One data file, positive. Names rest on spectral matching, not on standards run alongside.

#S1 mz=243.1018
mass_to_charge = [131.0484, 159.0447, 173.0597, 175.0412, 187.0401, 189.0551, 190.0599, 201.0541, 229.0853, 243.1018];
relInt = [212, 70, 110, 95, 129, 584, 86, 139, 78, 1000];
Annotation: Composition C15H15O3+; not identified further. Class: Coumarins and derivatives. (p = 1.00). RT = 22 s.
Fragment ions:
  243.1018 C15H15O3+ (precursor)
  229.0853 C14H13O3+ (CH2 lost)
  201.0541 C12H9O3+ (C3H6 lost)
  189.0551 C11H9O3+ (C4H6 lost)
  173.0597 C11H9O2+ (C4H6O lost)
  159.0447 C10H7O2+ (C5H8O lost)
  131.0484 C9H7O+ (C6H8O2 lost)

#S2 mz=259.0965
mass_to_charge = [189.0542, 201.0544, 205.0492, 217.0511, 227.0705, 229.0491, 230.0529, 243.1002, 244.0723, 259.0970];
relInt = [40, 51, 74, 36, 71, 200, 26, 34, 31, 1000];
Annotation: Composition C15H15O4+; not identified further. Class: Coumarins and derivatives. (p = 1.00). RT = 23 s.
Fragment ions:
  259.0970 C15H15O4+ (precursor)
  244.0723 C14H12O4+•
  229.0491 C13H9O4+ (C2H6 lost)
  227.0705 C14H11O3+ (CH4O lost)
  205.0492 C11H9O4+ (C4H6 lost)
  201.0544 C12H9O3+ (C3H6O lost)
  189.0542 C11H9O3+ (C4H6O lost)

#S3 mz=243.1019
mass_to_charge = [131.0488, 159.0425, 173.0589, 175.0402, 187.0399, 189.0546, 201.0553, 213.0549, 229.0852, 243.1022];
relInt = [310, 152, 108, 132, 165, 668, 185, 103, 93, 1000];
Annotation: Composition C15H15O3+; not identified further. Class: Coumarins and derivatives. (p = 1.00). RT = 24 s.
Fragment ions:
  243.1022 C15H15O3+ (precursor)
  229.0852 C14H13O3+ (CH2 lost)
  213.0549 C13H9O3+ (C2H6 lost)
  201.0553 C12H9O3+ (C3H6 lost)
  189.0546 C11H9O3+ (C4H6 lost)
  187.0399 C11H7O3+ (C4H8 lost)
  173.0589 C11H9O2+ (C4H6O lost)
  131.0488 C9H7O+ (C6H8O2 lost)

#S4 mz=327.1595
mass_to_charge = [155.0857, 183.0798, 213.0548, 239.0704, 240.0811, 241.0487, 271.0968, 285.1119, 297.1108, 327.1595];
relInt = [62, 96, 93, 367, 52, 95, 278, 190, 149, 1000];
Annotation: C20H23O4+; most likely C20H22O4 as [M+H]+. No structure assigned. (p = 0.96). RT = 25 s.
Ranked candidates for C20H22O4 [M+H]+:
  29% Dentatin, C=CC(C)(C)c1c2c(c(OC)c3ccc(=O)oc13)C=CC(C)(C)O2
  17% C=CC(C)(C)c1c(OC)c2c(c3ccc(=O)oc13)OC(C)(C)C=C2
  54% none of these
Fragment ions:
  327.1595 C20H23O4+ (precursor)
  285.1119 C17H17O4+ (C3H6 lost)
  271.0968 C16H15O4+ (C4H8 lost)
  241.0487 C14H9O4+ (C6H14 lost)
  239.0704 C15H11O3+ (C5H12O lost)
  213.0548 C13H9O3+ (C7H14O lost)
  183.0798 C13H11O+ (C7H12O3 lost)
  155.0857 C12H11+ (C8H12O4 lost)

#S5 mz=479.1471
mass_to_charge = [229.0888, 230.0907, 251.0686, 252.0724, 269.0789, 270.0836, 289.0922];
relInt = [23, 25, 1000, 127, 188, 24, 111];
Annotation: Composition C28H24NaO6+; not identified further. Class: Coumarins and derivatives. (p = 0.99). RT = 27 s.
Fragment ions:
  269.0789 C14H14NaO4+
  251.0686 C14H12NaO3+

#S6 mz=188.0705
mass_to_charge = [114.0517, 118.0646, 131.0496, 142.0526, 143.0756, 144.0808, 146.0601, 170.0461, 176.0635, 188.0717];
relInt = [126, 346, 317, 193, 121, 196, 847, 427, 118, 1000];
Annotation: Composition C11H10NO2+; not identified further. (p = 0.99). RT = 27 s.
Fragment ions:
  188.0717 C11H10NO2+ (precursor)
  146.0601 C9H8NO+ (C2H2O lost)
  144.0808 C10H10N+ (CO2 lost)
  131.0496 C9H7O+ (C2H3NO lost)
  118.0646 C8H8N+ (C3H2O2 lost)

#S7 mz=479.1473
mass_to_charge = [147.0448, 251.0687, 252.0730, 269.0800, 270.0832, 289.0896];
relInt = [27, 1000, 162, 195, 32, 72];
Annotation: Composition C28H24NaO6+; not identified further. Class: Coumarins and derivatives. (p = 0.99). RT = 27 s.
Fragment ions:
  269.0800 C16H13O4+
  251.0687 C14H12NaO3+

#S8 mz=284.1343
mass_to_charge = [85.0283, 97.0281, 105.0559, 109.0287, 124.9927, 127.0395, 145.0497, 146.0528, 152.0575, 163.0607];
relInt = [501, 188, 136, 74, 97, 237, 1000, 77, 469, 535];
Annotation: C10H22NO8+; most likely C10H18O8 as [M+NH4]+. No structure assigned. (p = 0.98). RT = 35 s.
Fragment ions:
  163.0607 C6H11O5+ (C4H11NO3 lost)
  145.0497 C6H9O4+ (C4H13NO4 lost)
  127.0395 C6H7O3+ (C4H15NO5 lost)
  109.0287 C6H5O2+ (C4H17NO6 lost)
  97.0281 C5H5O2+ (C5H17NO6 lost)
  85.0283 C4H5O2+ (C6H17NO6 lost)

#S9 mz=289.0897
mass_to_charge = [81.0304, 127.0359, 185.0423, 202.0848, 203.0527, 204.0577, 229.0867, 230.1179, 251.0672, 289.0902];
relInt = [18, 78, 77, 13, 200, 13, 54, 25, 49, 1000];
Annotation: C10H18NaO8+; most likely C10H18O8 as [M+Na]+. No structure assigned. (p = 0.98). RT = 36 s.
Ranked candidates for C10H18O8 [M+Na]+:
  50% CC(C)(OC1OC(CO)C(O)C(O)C1O)C(=O)O
  50% none of these
Fragment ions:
  289.0902 C10H18NaO8+ (precursor)
  203.0527 C6H12NaO6+ (C4H6O2 lost)
  185.0423 C6H10NaO5+ (C4H8O3 lost)
  127.0359 C4H8NaO3+ (C6H10O5 lost)
  81.0304 C3H6NaO+

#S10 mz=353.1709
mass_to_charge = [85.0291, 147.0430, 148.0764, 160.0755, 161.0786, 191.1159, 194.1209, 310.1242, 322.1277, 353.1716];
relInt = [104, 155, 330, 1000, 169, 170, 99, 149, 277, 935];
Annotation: C17H25N2O6+; most likely C17H24N2O6 as [M+H]+. No structure assigned. (p = 0.96). RT = 38 s.
Ranked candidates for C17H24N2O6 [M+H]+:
  48% CNCCc1c[nH]c2ccc(OC3OC(CO)C(O)C(O)C3O)cc12
  52% none of these
Fragment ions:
  353.1716 C17H25N2O6+ (precursor)
  322.1277 C16H20NO6+ (CH5N lost)
  160.0755 C10H10NO+ (C7H15NO5 lost)
  148.0764 C9H10NO+
  147.0430 C9H7O2+
  85.0291 C4H5O2+

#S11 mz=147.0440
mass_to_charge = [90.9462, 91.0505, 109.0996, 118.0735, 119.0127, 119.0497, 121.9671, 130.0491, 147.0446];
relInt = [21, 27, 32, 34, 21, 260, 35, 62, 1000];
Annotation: Composition C9H7O2+; not identified further. (p = 1.00). RT = 41 s.
Fragment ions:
  147.0446 C9H7O2+ (precursor)
  119.0497 C8H7O+ (CO lost)

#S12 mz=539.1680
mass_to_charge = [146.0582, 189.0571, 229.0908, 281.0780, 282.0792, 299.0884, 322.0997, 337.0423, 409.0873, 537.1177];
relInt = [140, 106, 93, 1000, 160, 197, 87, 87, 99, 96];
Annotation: Composition C30H28NaO8+; not identified further. (p = 0.94). RT = 49 s.
Fragment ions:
  299.0884 C15H16NaO5+
  281.0780 C15H14NaO4+
  229.0908 C7H17O8+

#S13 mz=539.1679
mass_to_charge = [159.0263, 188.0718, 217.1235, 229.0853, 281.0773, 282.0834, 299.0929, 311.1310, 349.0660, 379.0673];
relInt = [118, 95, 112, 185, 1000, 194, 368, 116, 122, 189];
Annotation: Composition C30H28NaO8+; not identified further. (p = 0.96). RT = 49 s.
Fragment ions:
  281.0773 C15H14NaO4+
  229.0853 C14H13O3+
  159.0263 C4H8NaO5+

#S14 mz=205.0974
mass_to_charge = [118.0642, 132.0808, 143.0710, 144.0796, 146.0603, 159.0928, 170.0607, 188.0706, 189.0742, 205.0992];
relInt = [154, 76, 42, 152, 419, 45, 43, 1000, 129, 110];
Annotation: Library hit: Tryptophan; C11H12N2O2; [M+H]+; NC(Cc1c[nH]c2ccccc12)C(=O)O. Ambiguous: O=C(O)CNCc1c[nH]c2ccccc12 fits too. (Organoheterocyclic compounds / Indoles and derivatives). RT = 58 s.
Fragment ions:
  205.0992 C11H13N2O2+ (precursor)
  188.0706 C11H10NO2+ (NH3 lost)
  170.0607 C11H8NO+ (H2O + NH3 lost)
  146.0603 C9H8NO+ (C2H5NO lost)
  132.0808 C9H10N+ (C2H3NO2 lost)
  118.0642 C8H8N+ (C3H5NO2 lost)

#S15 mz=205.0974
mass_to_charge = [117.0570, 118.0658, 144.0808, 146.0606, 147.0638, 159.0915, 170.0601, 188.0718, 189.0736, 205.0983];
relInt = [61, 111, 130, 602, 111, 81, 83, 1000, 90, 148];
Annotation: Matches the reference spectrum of Tryptophan. Formula C11H12N2O2, ion [M+H]+, structure NC(Cc1c[nH]c2ccccc12)C(=O)O. Could also be O=C(O)CNCc1c[nH]c2ccccc12. Compound class: Indoles and derivatives. RT = 59 s.
Fragment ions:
  205.0983 C11H13N2O2+ (precursor)
  170.0601 C11H8NO+ (H2O + NH3 lost)
  159.0915 C10H11N2+ (CH2O2 lost)
  146.0606 C9H8NO+ (C2H5NO lost)
  144.0808 C10H10N+ (CH3NO2 lost)
  118.0658 C8H8N+ (C3H5NO2 lost)

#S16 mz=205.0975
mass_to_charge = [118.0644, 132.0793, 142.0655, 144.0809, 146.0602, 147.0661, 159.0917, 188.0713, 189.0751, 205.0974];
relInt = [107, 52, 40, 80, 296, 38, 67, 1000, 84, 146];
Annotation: Tryptophan, C11H12N2O2, [M+H]+, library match (level 2). SMILES OC(=O)C(N)Cc1c[nH]c2ccccc12 Alternative with the same formula: O=C(O)CNCc1c[nH]c2ccccc12. (Indoles and derivatives). RT = 60 s.
Fragment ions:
  205.0974 C11H13N2O2+ (precursor)
  188.0713 C11H10NO2+ (NH3 lost)
  159.0917 C10H11N2+ (CH2O2 lost)
  146.0602 C9H8NO+ (C2H5NO lost)
  144.0809 C10H10N+ (CH3NO2 lost)
  142.0655 C10H8N+ (CH5NO2 lost)
  118.0644 C8H8N+ (C3H5NO2 lost)

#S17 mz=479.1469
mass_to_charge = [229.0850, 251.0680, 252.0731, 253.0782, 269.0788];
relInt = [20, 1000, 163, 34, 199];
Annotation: Composition C28H24NaO6+; not identified further. Class: Coumarins and derivatives. (p = 0.99). RT = 61 s.
Fragment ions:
  269.0788 C14H14NaO4+
  251.0680 C14H12NaO3+

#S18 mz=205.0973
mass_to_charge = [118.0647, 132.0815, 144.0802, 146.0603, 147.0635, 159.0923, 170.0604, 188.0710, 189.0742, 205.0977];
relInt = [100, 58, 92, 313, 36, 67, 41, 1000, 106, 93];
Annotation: [M+H]+ of Tryptophan (C11H12N2O2); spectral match. NC(Cc1c[nH]c2ccccc12)C(=O)O The spectrum does not separate it from O=C(O)CNCc1c[nH]c2ccccc12. RT = 67 s.
Fragment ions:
  205.0977 C11H13N2O2+ (precursor)
  188.0710 C11H10NO2+ (NH3 lost)
  170.0604 C11H8NO+ (H2O + NH3 lost)
  159.0923 C10H11N2+ (CH2O2 lost)
  146.0603 C9H8NO+ (C2H5NO lost)
  144.0802 C10H10N+ (CH3NO2 lost)
  132.0815 C9H10N+ (C2H3NO2 lost)
  118.0647 C8H8N+ (C3H5NO2 lost)

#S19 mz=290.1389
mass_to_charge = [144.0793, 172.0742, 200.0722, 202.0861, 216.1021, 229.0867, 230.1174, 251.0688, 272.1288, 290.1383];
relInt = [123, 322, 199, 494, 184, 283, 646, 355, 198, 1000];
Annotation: C16H20NO4+; most likely C16H19NO4 as [M+H]+. No structure assigned. Class: Quinolines and derivatives. (p = 0.97). RT = 68 s.
Fragment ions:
  290.1383 C16H20NO4+ (precursor)
  272.1288 C16H18NO3+ (H2O lost)
  230.1174 C14H16NO2+ (C2H4O2 lost)
  229.0867 C14H13O3+ (C2H7NO lost)
  216.1021 C13H14NO2+ (C3H6O2 lost)
  202.0861 C12H12NO2+ (C4H8O2 lost)

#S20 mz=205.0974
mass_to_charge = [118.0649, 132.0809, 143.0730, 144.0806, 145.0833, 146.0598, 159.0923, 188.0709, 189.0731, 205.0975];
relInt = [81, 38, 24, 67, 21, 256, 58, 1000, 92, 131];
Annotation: C11H12N2O2, seen as [M+H]+. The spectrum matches Tryptophan, c12ccccc1[nH]cc2CC(N)C(=O)O (MSI level 2). The spectrum does not separate it from O=C(O)CNCc1c[nH]c2ccccc12. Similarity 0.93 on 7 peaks. RT = 69 s.
Fragment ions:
  205.0975 C11H13N2O2+ (precursor)
  188.0709 C11H10NO2+ (NH3 lost)
  159.0923 C10H11N2+ (CH2O2 lost)
  146.0598 C9H8NO+ (C2H5NO lost)
  144.0806 C10H10N+ (CH3NO2 lost)
  132.0809 C9H10N+ (C2H3NO2 lost)
  118.0649 C8H8N+ (C3H5NO2 lost)

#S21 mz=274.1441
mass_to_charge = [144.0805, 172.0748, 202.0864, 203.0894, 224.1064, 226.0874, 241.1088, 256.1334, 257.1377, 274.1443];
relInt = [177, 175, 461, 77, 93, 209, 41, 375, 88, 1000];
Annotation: C16H20NO3+; most likely C16H19NO3 as [M+H]+. No structure assigned. Class: Quinolines and derivatives. (p = 0.91). RT = 69 s.
Ranked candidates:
  14% COc1c(CC2OC2(C)C)c(=O)n(C)c2ccccc12 as [M+H]+
  11% Edulinine, COc1c(CC(O)C(C)(C)O)c(=O)n(C)c2ccccc12 as [M+H-H2O]+
  11% Orijanone, COc1c(CC(=O)C(C)C)c(=O)n(C)c2ccccc12 as [M+H]+
  6% COc1c2c(nc3c(C)cccc13)OC(C(C)(C)O)C2 as [M+H]+ (in silico)
  58% none of these
Fragment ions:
  274.1443 C16H20NO3+ (precursor)
  256.1334 C16H18NO2+ (H2O lost)
  224.1064 C15H14NO+ (CH6O2 lost)
  202.0864 C12H12NO2+ (C4H8O lost)
  172.0748 C11H10NO+ (C5H10O2 lost)
  144.0805 C10H10N+ (C6H10O3 lost)

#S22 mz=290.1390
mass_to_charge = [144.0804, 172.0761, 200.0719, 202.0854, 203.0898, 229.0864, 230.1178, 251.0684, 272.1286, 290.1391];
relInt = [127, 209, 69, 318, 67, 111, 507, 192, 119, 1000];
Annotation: C16H20NO4+; most likely C16H19NO4 as [M+H]+. No structure assigned. Class: Quinolines and derivatives. (p = 0.96). RT = 69 s.
Fragment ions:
  290.1391 C16H20NO4+ (precursor)
  272.1286 C16H18NO3+ (H2O lost)
  230.1178 C14H16NO2+ (C2H4O2 lost)
  229.0864 C14H13O3+ (C2H7NO lost)
  202.0854 C12H12NO2+ (C4H8O2 lost)
  172.0761 C11H10NO+ (C5H10O3 lost)
  144.0804 C10H10N+ (C6H10O4 lost)

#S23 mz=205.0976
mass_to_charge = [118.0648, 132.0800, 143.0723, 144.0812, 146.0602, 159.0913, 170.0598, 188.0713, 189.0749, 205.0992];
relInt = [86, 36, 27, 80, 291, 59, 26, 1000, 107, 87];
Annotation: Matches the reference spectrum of Tryptophan. Formula C11H12N2O2, ion [M+H]+, structure NC(Cc1c[nH]c2ccccc12)C(=O)O. Alternative with the same formula: O=C(O)CNCc1c[nH]c2ccccc12. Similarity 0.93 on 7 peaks. RT = 70 s.
Fragment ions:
  205.0992 C11H13N2O2+ (precursor)
  188.0713 C11H10NO2+ (NH3 lost)
  170.0598 C11H8NO+ (H2O + NH3 lost)
  159.0913 C10H11N2+ (CH2O2 lost)
  146.0602 C9H8NO+ (C2H5NO lost)
  144.0812 C10H10N+ (CH3NO2 lost)
  132.0800 C9H10N+ (C2H3NO2 lost)
  118.0648 C8H8N+ (C3H5NO2 lost)

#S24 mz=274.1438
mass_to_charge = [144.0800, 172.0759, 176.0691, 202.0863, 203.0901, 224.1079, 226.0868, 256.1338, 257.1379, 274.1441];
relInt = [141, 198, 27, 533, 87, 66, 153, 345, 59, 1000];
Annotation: C16H20NO3+; most likely C16H19NO3 as [M+H]+. No structure assigned. Class: Quinolines and derivatives. (p = 0.93). RT = 76 s.
Ranked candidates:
  14% COc1c(CC2OC2(C)C)c(=O)n(C)c2ccccc12 as [M+H]+
  11% Edulinine, COc1c(CC(O)C(C)(C)O)c(=O)n(C)c2ccccc12 as [M+H-H2O]+
  11% Orijanone, COc1c(CC(=O)C(C)C)c(=O)n(C)c2ccccc12 as [M+H]+
  6% COc1c2c(nc3c(C)cccc13)OC(C(C)(C)O)C2 as [M+H]+ (in silico)
  58% none of these
Fragment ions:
  274.1441 C16H20NO3+ (precursor)
  256.1338 C16H18NO2+ (H2O lost)
  226.0868 C14H12NO2+ (C2H8O lost)
  224.1079 C15H14NO+ (CH6O2 lost)
  202.0863 C12H12NO2+ (C4H8O lost)
  172.0759 C11H10NO+ (C5H10O2 lost)
  144.0800 C10H10N+ (C6H10O3 lost)

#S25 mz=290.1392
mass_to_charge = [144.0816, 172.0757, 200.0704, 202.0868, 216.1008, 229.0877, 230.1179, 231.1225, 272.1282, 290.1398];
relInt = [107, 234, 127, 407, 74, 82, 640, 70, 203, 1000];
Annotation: C16H20NO4+; most likely C16H19NO4 as [M+H]+. No structure assigned. Class: Quinolines and derivatives. (p = 0.97). RT = 77 s.
Fragment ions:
  290.1398 C16H20NO4+ (precursor)
  272.1282 C16H18NO3+ (H2O lost)
  230.1179 C14H16NO2+ (C2H4O2 lost)
  216.1008 C13H14NO2+ (C3H6O2 lost)
  202.0868 C12H12NO2+ (C4H8O2 lost)
  200.0704 C12H10NO2+ (C4H10O2 lost)
  172.0757 C11H10NO+ (C5H10O3 lost)
  144.0816 C10H10N+ (C6H10O4 lost)

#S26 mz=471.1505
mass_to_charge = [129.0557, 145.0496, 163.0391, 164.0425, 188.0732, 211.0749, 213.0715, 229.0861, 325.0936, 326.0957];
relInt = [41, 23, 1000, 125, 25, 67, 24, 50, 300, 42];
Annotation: C21H27O12+; most likely C21H26O12 as [M+H]+. No structure assigned. (p = 0.96). RT = 77 s.
Ranked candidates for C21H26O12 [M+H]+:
  43% CC1OC(OCC2OC(Oc3ccc4ccc(=O)oc4c3)C(O)C(O)C2O)C(O)C(O)C1O
  6% CC1OC(OC2C(Oc3ccc4ccc(=O)oc4c3)OC(CO)C(O)C2O)C(O)C(O)C1O
  51% none of these
Fragment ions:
  229.0861 C14H13O3+
  211.0749 C14H11O2+
  163.0391 C9H7O3+

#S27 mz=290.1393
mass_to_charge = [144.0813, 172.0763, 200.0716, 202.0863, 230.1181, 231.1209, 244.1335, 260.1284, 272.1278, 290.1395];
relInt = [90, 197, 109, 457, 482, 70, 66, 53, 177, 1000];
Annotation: C16H20NO4+; most likely C16H19NO4 as [M+H]+. No structure assigned. Class: Quinolines and derivatives. (p = 0.97). RT = 78 s.
Fragment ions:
  290.1395 C16H20NO4+ (precursor)
  272.1278 C16H18NO3+ (H2O lost)
  260.1284 C15H18NO3+ (CH2O lost)
  244.1335 C15H18NO2+ (CH2O2 lost)
  230.1181 C14H16NO2+ (C2H4O2 lost)
  202.0863 C12H12NO2+ (C4H8O2 lost)
  172.0763 C11H10NO+ (C5H10O3 lost)
  144.0813 C10H10N+ (C6H10O4 lost)

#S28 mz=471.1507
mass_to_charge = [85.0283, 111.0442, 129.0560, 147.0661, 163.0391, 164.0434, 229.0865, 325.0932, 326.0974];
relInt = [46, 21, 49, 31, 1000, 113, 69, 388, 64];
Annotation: C21H27O12+; most likely C21H26O12 as [M+H]+. No structure assigned. (p = 0.98). RT = 79 s.
Ranked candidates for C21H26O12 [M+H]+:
  43% CC1OC(OCC2OC(Oc3ccc4ccc(=O)oc4c3)C(O)C(O)C2O)C(O)C(O)C1O
  6% CC1OC(OC2C(Oc3ccc4ccc(=O)oc4c3)OC(CO)C(O)C2O)C(O)C(O)C1O
  51% none of these
Fragment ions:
  229.0865 C14H13O3+
  163.0391 C9H7O3+
  85.0283 C4H5O2+

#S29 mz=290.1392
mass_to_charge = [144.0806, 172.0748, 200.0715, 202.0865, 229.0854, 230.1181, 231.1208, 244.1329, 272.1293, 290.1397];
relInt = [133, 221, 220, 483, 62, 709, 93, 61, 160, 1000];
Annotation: C16H20NO4+; most likely C16H19NO4 as [M+H]+. No structure assigned. Class: Quinolines and derivatives. (p = 0.98). RT = 79 s.
Fragment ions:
  290.1397 C16H20NO4+ (precursor)
  244.1329 C15H18NO2+ (CH2O2 lost)
  230.1181 C14H16NO2+ (C2H4O2 lost)
  229.0854 C14H13O3+ (C2H7NO lost)
  202.0865 C12H12NO2+ (C4H8O2 lost)
  172.0748 C11H10NO+ (C5H10O3 lost)
  144.0806 C10H10N+ (C6H10O4 lost)

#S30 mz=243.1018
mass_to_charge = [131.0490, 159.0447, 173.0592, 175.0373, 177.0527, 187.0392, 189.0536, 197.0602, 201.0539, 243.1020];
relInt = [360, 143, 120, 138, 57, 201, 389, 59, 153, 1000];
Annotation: Composition C15H15O3+; not identified further. (p = 1.00). RT = 88 s.
Fragment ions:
  243.1020 C15H15O3+ (precursor)
  201.0539 C12H9O3+ (C3H6 lost)
  197.0602 C13H9O2+ (C2H6O lost)
  189.0536 C11H9O3+ (C4H6 lost)
  187.0392 C11H7O3+ (C4H8 lost)
  173.0592 C11H9O2+ (C4H6O lost)
  159.0447 C10H7O2+ (C5H8O lost)
  131.0490 C9H7O+ (C6H8O2 lost)

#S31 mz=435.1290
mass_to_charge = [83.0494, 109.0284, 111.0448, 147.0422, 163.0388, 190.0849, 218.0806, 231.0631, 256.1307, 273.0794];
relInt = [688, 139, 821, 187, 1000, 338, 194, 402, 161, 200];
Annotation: Composition C21H23O10+; not identified further. (p = 0.95). RT = 92 s.
Fragment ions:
  163.0388 C9H7O3+
  111.0448 C6H7O2+
  109.0284 C6H5O2+
  83.0494 C5H7O+

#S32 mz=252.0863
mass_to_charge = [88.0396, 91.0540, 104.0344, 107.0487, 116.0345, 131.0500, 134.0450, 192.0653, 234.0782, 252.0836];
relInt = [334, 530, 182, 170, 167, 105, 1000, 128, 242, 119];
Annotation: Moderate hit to Phenylacetylaspartic acid, N(C(=O)Cc1ccccc1)C(CC(=O)O)C(=O)O; C12H13NO5 as [M+H]+. The formula is firmer than the structure. Class: Carboxylic acids and derivatives. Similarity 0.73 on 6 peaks. RT = 98 s.
Fragment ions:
  252.0836 C12H14NO5+ (precursor)
  134.0450 C4H8NO4+ (C8H6O lost)
  116.0345 C4H6NO3+ (C8H8O2 lost)
  91.0540 C7H7+ (C5H7NO5 lost)
  88.0396 C3H6NO2+ (C9H8O3 lost)

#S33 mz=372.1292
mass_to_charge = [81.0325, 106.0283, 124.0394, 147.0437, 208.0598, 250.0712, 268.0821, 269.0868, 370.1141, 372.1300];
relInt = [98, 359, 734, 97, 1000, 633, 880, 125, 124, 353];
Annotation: C16H22NO9+; most likely C16H21NO9 as [M+H]+. No structure assigned. (p = 0.96). RT = 98 s.
Ranked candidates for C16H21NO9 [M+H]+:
  13% CC(C)(OC1OC(COC(=O)c2cccnc2)C(O)C(O)C1O)C(=O)O (in silico)
  87% none of these
Fragment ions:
  372.1300 C16H22NO9+ (precursor)
  268.0821 C12H14NO6+ (C4H8O3 lost)
  250.0712 C12H12NO5+ (C4H10O4 lost)
  208.0598 C10H10NO4+ (C6H12O5 lost)
  147.0437 C9H7O2+
  124.0394 C6H6NO2+
  106.0283 C6H4NO+
  81.0325 C5H5O+

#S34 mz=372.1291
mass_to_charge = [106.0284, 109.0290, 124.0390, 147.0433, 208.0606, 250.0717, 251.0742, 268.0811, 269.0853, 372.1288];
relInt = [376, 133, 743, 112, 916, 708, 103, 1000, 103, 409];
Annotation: C16H22NO9+; most likely C16H21NO9 as [M+H]+. No structure assigned. (p = 0.96). RT = 99 s.
Ranked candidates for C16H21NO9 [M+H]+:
  13% CC(C)(OC1OC(COC(=O)c2cccnc2)C(O)C(O)C1O)C(=O)O (in silico)
  87% none of these
Fragment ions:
  372.1288 C16H22NO9+ (precursor)
  268.0811 C12H14NO6+ (C4H8O3 lost)
  250.0717 C12H12NO5+ (C4H10O4 lost)
  208.0606 C10H10NO4+ (C6H12O5 lost)
  147.0433 C9H7O2+
  124.0390 C6H6NO2+
  109.0290 C6H5O2+
  106.0284 C6H4NO+

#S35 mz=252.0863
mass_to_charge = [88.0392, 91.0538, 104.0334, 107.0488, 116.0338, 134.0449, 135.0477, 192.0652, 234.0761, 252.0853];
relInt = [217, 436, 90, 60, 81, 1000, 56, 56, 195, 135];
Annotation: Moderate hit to Phenylacetylaspartic acid, N(C(=O)Cc1ccccc1)C(CC(=O)O)C(=O)O; C12H13NO5 as [M+H]+. The formula is firmer than the structure. Compound class: Organic acids and derivatives > Carboxylic acids and derivatives. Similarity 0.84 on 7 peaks. RT = 102 s.
Fragment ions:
  252.0853 C12H14NO5+ (precursor)
  234.0761 C12H12NO4+ (H2O lost)
  134.0449 C4H8NO4+ (C8H6O lost)
  116.0338 C4H6NO3+ (C8H8O2 lost)
  91.0538 C7H7+ (C5H7NO5 lost)
  88.0392 C3H6NO2+ (C9H8O3 lost)

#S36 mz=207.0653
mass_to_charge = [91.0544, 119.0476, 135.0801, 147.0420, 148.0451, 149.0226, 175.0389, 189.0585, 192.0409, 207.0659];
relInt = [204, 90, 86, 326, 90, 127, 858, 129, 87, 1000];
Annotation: Composition C11H11O4+; not identified further. (p = 1.00). RT = 102 s.
Fragment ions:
  207.0659 C11H11O4+ (precursor)
  192.0409 C10H8O4+•
  175.0389 C10H7O3+ (CH4O lost)
  149.0226 C8H5O3+ (C3H6O lost)
  135.0801 C9H11O+ (C2O3 lost)
  91.0544 C7H7+ (C4H4O4 lost)

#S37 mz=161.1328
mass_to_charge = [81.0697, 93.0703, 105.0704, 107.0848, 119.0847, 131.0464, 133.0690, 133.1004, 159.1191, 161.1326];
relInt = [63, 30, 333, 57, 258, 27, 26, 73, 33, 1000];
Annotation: Composition C12H17+; not identified further. (p = 0.99). RT = 105 s.
Fragment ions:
  161.1326 C12H17+ (precursor)
  133.1004 C10H13+ (C2H4 lost)
  119.0847 C9H11+ (C3H6 lost)
  107.0848 C8H11+ (C4H6 lost)
  105.0704 C8H9+ (C4H8 lost)
  93.0703 C7H9+ (C5H8 lost)
  81.0697 C6H9+ (C6H8 lost)

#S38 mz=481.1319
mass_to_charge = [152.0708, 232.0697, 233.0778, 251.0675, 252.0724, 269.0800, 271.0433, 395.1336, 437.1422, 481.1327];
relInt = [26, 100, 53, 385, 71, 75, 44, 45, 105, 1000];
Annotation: C20H26NaO12+; most likely C20H26O12 as [M+Na]+. No structure assigned. (p = 0.92). RT = 109 s.
Ranked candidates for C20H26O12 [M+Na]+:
  12% COc1cc(C=CCO)cc(OC)c1OC1OC(COC(=O)CC(=O)O)C(O)C(O)C1O (in silico)
  88% none of these
Fragment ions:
  481.1327 C20H26NaO12+ (precursor)
  437.1422 C19H26NaO10+ (CO2 lost)
  395.1336 C19H23O9+ (CH3NaO3 lost)
  271.0433 C9H12NaO8+
  251.0675 C14H12NaO3+
  233.0778 C11H14NaO4+
  232.0697 C11H13NaO4+•

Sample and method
Source: Citrus sinensis
Instrument: maXis 4G
Preparation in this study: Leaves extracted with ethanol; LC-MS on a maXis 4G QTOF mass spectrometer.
Extract: ethanol
Material: leaf
Method: maXis 4G LC-MS
Dataset: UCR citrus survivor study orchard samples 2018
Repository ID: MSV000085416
